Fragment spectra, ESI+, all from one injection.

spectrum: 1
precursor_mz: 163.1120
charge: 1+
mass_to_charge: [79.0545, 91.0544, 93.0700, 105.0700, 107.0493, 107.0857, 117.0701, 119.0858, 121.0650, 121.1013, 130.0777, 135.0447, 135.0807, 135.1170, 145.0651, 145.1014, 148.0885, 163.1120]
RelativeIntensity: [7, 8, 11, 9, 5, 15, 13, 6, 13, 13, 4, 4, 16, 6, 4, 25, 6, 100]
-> Assigned ions: 135.0807 C9H11O+, 121.1013 C9H13+, 121.0650 C8H9O+, 117.0701 C9H9+, 107.0857 C8H11+, 93.0700 C7H9+. Composition C11H15O+; not identified further. Retention 364 s.

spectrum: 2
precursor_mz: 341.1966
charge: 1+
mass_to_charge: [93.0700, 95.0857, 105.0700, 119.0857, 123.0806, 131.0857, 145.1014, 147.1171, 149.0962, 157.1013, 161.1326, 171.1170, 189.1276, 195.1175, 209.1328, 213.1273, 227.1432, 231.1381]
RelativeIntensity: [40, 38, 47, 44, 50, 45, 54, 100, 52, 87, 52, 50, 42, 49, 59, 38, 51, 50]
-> Peaks explained: 227.1432 C16H19O+, 209.1328 C16H17+, 161.1326 C12H17+, 157.1013 C12H13+, 149.0962 C10H13O+, 147.1171 C11H15+. Ion C18H29O6+, likely [M+H]+ of C18H28O6; structure open. Retention 353 s.

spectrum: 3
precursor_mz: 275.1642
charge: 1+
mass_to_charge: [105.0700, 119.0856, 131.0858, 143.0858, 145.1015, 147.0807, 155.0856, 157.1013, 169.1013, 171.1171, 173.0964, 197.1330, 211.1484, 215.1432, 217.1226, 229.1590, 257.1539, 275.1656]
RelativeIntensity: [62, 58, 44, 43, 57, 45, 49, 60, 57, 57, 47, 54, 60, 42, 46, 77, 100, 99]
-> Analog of Damsin (C=C1C(=O)OC2C1CCC(C)C1CCC(=O)C12C); mass difference +26.0157, +C2H2. 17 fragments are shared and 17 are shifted. Formula C17H22O3, [M+H]+. Most simply C2H2 more (two carbons and a double bond), position undetermined. The link is tentative. Retention 378 s.

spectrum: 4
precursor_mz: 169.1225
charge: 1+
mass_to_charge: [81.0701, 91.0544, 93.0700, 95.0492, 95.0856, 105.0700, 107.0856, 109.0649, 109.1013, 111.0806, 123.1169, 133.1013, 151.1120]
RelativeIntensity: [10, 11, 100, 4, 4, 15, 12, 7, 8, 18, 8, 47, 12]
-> Fragment formulas: 133.1013 C10H13+, 111.0806 C7H11O+, 105.0700 C8H9+, 93.0700 C7H9+. Ion C10H17O2+, likely [M+H]+ of C10H16O2; structure open. Retention 359 s.

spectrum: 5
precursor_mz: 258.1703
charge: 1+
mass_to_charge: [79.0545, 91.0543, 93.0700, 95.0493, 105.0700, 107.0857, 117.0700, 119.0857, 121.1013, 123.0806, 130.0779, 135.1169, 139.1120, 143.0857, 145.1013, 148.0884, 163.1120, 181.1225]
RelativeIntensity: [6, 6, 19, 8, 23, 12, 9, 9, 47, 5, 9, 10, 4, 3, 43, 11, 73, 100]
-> Assigned ions: 181.1225 C11H17O2+, 163.1120 C11H15O+. Composition C13H24NO4+; not identified further. Retention 363 s.

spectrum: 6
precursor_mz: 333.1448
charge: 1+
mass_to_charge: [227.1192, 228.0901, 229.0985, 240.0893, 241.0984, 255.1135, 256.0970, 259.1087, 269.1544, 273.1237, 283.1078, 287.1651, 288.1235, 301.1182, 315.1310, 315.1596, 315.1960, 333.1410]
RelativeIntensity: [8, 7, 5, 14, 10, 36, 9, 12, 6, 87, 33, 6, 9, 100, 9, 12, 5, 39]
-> Peaks explained: 301.1182 C16H17N2O4+, 283.1078 C16H15N2O3+, 273.1237 C15H17N2O3+, 255.1135 C15H15N2O2+. Ion C17H21N2O5+, likely [M+H]+ of C17H20N2O5; structure open. Retention 369 s.

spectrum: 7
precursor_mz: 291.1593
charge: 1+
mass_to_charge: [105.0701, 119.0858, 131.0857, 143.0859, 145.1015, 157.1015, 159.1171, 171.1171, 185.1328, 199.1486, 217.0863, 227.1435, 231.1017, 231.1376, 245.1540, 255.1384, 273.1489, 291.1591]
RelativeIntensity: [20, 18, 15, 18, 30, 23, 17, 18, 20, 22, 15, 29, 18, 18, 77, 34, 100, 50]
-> Peaks explained: 273.1489 C17H21O3+, 255.1384 C17H19O2+, 245.1540 C16H21O2+, 227.1435 C16H19O+. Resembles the [M+H]+ spectrum of Damsin (C=C1C(=O)OC2C1CCC(C)C1CCC(=O)C12C, m/z 249.1485); the precursor differs by +C2H2O. 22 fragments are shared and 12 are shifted. Ion C17H23O4+, neutral C17H22O4. Suggests an acetyl group added. The formula is firmer than the structure. Retention 387 s.

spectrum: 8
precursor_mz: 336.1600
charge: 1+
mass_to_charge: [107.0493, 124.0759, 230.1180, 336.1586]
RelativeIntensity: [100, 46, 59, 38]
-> Fragment formulas: 230.1180 C14H16NO2+, 124.0759 C7H10NO+, 107.0493 C7H7O+. Composition C21H22NO3+; not identified further. Retention 382 s.

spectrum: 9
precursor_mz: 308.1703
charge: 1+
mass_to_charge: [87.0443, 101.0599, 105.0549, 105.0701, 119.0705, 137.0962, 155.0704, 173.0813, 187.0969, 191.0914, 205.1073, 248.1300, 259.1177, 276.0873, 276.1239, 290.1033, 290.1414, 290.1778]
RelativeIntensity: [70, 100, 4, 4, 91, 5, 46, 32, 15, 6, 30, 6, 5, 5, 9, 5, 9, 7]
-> Fragments: 205.1073 C9H17O5+, 173.0813 C8H13O4+, 155.0704 C8H11O3+, 119.0705 C5H11O3+, 101.0599 C5H9O2+, 87.0443 C4H7O2+. Ion C13H26NO7+, likely [M+NH4]+ of C13H22O7; structure open. Retention 374 s.
Ranked candidates for C13H22O7 [M+NH4]+: COC(=O)CC(C)OC(=O)CC(C)OC(=O)CC(C)O 0.51 | something else 0.49

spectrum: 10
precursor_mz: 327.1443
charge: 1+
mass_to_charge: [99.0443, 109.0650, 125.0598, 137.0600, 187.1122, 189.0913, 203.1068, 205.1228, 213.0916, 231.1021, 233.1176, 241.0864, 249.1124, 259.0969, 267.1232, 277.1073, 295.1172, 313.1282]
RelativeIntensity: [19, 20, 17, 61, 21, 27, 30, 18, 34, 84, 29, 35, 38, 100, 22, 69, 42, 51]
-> Fragments: 313.1282 C15H21O7+, 295.1172 C15H19O6+, 277.1073 C15H17O5+, 259.0969 C15H15O4+, 231.1021 C14H15O3+, 137.0600 C8H9O2+. Ion C16H23O7+, likely [M+H]+ of C16H22O7; structure open. Retention 350 s.

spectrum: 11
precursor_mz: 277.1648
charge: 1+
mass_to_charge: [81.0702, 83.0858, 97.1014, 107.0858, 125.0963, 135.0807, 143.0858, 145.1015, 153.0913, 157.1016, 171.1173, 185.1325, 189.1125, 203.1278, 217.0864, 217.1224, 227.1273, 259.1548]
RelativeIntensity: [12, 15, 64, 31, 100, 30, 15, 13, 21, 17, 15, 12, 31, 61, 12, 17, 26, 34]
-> Fragment formulas: 259.1548 C13H23O5+, 203.1278 C10H19O4+, 189.1125 C9H17O4+, 125.0963 C8H13O+, 107.0858 C8H11+, 97.1014 C7H13+. Ion C13H25O6+, likely [M+H]+ of C13H24O6; structure open. Retention 386 s.
Ranked candidates for C13H24O6 [M+H]+: 9-O-(2,3-dihydroxypropyl) 1-O-methyl nonanedioate, COC(=O)CCCCCCCC(=O)OCC(O)CO (in silico) 0.07 | something else 0.93

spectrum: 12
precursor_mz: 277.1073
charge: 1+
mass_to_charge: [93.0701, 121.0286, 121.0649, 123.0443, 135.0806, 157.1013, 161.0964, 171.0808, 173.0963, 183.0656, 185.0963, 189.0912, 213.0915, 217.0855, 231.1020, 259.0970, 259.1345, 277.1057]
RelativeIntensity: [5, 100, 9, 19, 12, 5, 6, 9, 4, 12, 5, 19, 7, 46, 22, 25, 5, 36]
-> Peaks explained: 259.0970 C15H15O4+, 217.0855 C13H13O3+, 121.0286 C7H5O2+. Composition C15H17O5+; not identified further. Retention 347 s.

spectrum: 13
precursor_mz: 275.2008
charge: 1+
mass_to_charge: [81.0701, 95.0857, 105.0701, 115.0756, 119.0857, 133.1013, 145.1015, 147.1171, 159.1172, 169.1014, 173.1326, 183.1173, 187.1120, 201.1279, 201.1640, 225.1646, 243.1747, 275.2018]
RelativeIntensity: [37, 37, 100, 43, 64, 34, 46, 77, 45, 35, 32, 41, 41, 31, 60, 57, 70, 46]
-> Assigned ions: 243.1747 C17H23O+, 225.1646 C17H21+, 201.1640 C15H21+, 147.1171 C11H15+, 119.0857 C9H11+, 105.0701 C8H9+. Composition C18H27O2+; not identified further. Retention 382 s.

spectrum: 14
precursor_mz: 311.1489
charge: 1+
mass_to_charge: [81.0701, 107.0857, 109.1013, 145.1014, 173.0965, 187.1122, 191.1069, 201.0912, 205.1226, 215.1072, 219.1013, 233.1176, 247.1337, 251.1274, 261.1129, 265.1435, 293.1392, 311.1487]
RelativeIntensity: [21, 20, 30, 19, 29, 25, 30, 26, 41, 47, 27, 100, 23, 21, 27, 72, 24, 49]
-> Main product ions: 265.1435 C15H21O4+, 233.1176 C14H17O3+, 215.1072 C14H15O2+, 205.1226 C13H17O2+, 191.1069 C12H15O2+, 173.0965 C12H13O+. Level 3: related to the [M+H]+ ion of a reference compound, COC(=O)C1=CC(O)C23OOC1CC2(C)CCC3C(C)C, with +O -H2 (+13.9793 Da). (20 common, 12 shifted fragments) That gives C16H22O6 ([M+H]+). Treat the relationship as a lead only. Retention 379 s.

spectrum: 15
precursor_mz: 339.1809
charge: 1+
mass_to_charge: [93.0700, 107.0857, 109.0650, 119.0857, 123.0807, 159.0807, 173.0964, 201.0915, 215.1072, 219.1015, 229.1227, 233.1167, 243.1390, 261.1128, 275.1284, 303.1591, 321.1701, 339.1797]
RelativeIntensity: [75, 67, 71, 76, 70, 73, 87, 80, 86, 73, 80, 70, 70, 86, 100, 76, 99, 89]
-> Ion C18H27O6+, likely [M+H]+ of C18H26O6; structure open. Retention 371 s.
Ranked candidates for C18H26O6 [M+H]+: C=C1CC(OC)C2C(OC(=O)C2(COC)OC)C2C(C)C(=O)CC12 0.04 | COC1OC(=O)CC2C3(C)CCCC(C)(C(C)=O)C3C(O)C3OC132 0.04 | COCC1C(=O)OC2C1C(OC(C)=O)CC(C)=CCCC1(C)OC21 0.03 | something else 0.89

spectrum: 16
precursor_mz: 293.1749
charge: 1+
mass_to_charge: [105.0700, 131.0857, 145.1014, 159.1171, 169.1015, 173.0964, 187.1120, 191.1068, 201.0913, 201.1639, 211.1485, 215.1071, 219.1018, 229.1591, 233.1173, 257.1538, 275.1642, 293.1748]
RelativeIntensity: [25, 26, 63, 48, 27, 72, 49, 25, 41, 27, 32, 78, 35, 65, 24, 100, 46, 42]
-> Fragment formulas: 257.1538 C17H21O2+, 229.1591 C16H21O+, 215.1071 C14H15O2+, 173.0964 C12H13O+. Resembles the [M+H]+ spectrum of Damsin (C=C1C(=O)OC2C1CCC(C)C1CCC(=O)C12C, m/z 249.1485); the precursor differs by +C2H4O. (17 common, 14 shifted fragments) So [M+H]+ of C17H24O4. The formula is firmer than the structure. Retention 384 s.

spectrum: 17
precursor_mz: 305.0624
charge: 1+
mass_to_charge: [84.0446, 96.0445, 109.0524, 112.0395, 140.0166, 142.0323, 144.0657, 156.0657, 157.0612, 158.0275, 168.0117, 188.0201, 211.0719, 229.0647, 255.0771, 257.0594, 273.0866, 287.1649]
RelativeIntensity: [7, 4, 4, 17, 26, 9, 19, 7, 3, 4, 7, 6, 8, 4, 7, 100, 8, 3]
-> Peaks explained: 257.0594 C10H13N2O4S+, 140.0166 C6H6NOS+. Composition C11H17N2O4S2+; not identified further. Retention 361 s.

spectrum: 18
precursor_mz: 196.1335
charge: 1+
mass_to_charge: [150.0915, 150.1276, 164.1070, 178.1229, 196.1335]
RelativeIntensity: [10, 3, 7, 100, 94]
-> Fragments: 178.1229 C11H16NO+, 164.1070 C10H14NO+, 150.0915 C9H12NO+. Composition C11H18NO2+; not identified further. Retention 361 s.

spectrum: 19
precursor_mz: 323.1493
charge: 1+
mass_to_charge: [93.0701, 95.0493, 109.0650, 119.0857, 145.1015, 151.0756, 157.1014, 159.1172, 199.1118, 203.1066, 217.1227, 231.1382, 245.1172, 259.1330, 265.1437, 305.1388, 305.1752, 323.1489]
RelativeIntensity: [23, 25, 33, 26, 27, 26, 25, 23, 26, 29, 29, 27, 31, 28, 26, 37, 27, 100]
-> Fragments: 305.1388 C17H21O5+, 259.1330 C16H19O3+, 245.1172 C15H17O3+, 217.1227 C14H17O2+, 203.1066 C13H15O2+, 109.0650 C7H9O+. Ion C17H23O6+, likely [M+H]+ of C17H22O6; structure open. Retention 361 s.

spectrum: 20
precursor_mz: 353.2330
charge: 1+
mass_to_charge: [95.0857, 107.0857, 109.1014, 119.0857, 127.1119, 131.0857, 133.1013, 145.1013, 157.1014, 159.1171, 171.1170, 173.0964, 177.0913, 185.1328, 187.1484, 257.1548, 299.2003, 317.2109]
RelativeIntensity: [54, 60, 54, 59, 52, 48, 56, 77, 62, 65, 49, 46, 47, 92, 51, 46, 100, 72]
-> Peaks explained: 299.2003 C20H27O2+, 185.1328 C14H17+. Composition C20H33O5+; not identified further. Retention 388 s.

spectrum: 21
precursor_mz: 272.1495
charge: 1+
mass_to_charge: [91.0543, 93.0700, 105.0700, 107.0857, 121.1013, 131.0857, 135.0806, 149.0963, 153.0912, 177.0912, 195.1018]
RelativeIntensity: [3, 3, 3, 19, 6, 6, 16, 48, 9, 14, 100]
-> Peaks explained: 195.1018 C11H15O3+, 149.0963 C10H13O+, 107.0857 C8H11+. Composition C13H22NO5+; not identified further. Retention 347 s.

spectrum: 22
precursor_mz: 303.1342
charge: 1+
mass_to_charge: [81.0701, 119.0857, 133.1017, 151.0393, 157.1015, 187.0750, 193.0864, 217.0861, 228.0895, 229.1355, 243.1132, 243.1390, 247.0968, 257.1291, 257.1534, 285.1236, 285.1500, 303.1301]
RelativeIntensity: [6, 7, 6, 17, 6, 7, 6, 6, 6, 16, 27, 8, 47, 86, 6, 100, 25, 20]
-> Fragment formulas: 285.1236 C16H17N2O3+, 257.1291 C15H17N2O2+, 247.0968 C14H15O4+. Composition C16H19N2O4+; not identified further. Retention 353 s.

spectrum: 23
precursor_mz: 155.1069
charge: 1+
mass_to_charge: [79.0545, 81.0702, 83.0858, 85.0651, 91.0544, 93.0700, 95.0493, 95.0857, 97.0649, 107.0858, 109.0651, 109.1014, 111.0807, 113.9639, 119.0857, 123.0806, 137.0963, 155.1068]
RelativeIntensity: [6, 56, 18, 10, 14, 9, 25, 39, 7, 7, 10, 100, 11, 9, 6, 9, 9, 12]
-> Peaks explained: 109.1014 C8H13+, 95.0857 C7H11+, 95.0493 C6H7O+, 91.0544 C7H7+, 83.0858 C6H11+, 81.0702 C6H9+. Composition C9H15O2+; not identified further. Retention 348 s.

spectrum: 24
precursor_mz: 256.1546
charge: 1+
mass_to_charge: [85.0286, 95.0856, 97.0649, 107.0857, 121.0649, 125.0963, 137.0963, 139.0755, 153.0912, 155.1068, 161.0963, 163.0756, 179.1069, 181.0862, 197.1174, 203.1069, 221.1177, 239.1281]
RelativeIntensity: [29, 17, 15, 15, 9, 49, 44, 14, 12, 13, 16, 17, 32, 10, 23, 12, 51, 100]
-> Assigned ions: 239.1281 C13H19O4+, 221.1177 C13H17O3+, 179.1069 C11H15O2+, 137.0963 C9H13O+, 125.0963 C8H13O+, 85.0286 C4H5O2+. Composition C13H22NO4+; not identified further. Retention 368 s.

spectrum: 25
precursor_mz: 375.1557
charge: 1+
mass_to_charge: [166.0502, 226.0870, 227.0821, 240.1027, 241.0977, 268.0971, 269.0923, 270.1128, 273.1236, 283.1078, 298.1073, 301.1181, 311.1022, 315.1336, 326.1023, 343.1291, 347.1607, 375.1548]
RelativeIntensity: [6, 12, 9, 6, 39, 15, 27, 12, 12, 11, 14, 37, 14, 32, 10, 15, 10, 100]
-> Ion C19H23N2O6+, likely [M+H]+ of C19H22N2O6; structure open. Retention 373 s.

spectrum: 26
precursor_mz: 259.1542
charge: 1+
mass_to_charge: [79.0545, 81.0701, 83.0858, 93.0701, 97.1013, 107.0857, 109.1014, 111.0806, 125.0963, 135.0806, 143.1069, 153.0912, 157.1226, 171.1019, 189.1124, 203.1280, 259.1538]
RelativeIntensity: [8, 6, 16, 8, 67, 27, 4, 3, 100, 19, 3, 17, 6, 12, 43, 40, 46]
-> Fragment formulas: 125.0963 C8H13O+, 97.1013 C7H13+. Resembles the [M+H]+ spectrum of Diethyl 2-methyl-3-oxosuccinate (CCOC(=O)C(=O)C(C)C(=O)OCC, m/z 203.0914); the precursor differs by +C4H8. (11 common, 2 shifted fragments) Likely C13H22O5, observed as [M+H]+. The link is tentative. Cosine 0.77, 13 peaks. Retention 384 s.

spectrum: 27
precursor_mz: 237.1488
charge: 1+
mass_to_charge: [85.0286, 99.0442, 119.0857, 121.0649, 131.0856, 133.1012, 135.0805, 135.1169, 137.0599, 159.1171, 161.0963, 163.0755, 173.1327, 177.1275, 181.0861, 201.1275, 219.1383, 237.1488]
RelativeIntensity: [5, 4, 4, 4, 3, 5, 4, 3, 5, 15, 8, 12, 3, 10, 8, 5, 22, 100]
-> Assigned ions: 219.1383 C14H19O2+, 163.0755 C10H11O2+, 159.1171 C12H15+. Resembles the [M+H]+ spectrum of Zerumbone epoxide (CC1=CCCC2(C)OC2CC(C)(C)C=CC1=O, m/z 235.1693); the precursor differs by +O -CH2. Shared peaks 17, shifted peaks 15. Ion C14H21O3+, neutral C14H20O3. Treat the relationship as a lead only. Retention 374 s.

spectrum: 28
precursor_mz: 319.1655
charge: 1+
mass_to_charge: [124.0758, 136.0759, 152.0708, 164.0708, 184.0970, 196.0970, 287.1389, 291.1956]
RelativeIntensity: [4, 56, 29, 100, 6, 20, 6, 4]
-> Main product ions: 164.0708 C9H10NO2+, 152.0708 C8H10NO2+, 136.0759 C8H10NO+. Ion C17H23N2O4+, likely [M+H]+ of C17H22N2O4; structure open. Retention 352 s.

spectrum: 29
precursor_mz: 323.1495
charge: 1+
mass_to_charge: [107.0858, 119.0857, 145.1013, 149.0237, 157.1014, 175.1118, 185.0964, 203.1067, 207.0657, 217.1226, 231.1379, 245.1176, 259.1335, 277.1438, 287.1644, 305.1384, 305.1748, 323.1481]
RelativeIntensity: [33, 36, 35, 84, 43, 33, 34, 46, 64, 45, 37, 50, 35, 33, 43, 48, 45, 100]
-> Peaks explained: 305.1384 C17H21O5+, 245.1176 C15H17O3+, 207.0657 C11H11O4+, 149.0237 C8H5O3+. Composition C17H23O6+; not identified further. Retention 382 s.

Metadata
Source given for the study: environmental samples
MS platform: Q Exactive
Setting: coral reef, Moorea
Material: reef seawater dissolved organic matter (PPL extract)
Extract: solid-phase extraction (PPL)
Title: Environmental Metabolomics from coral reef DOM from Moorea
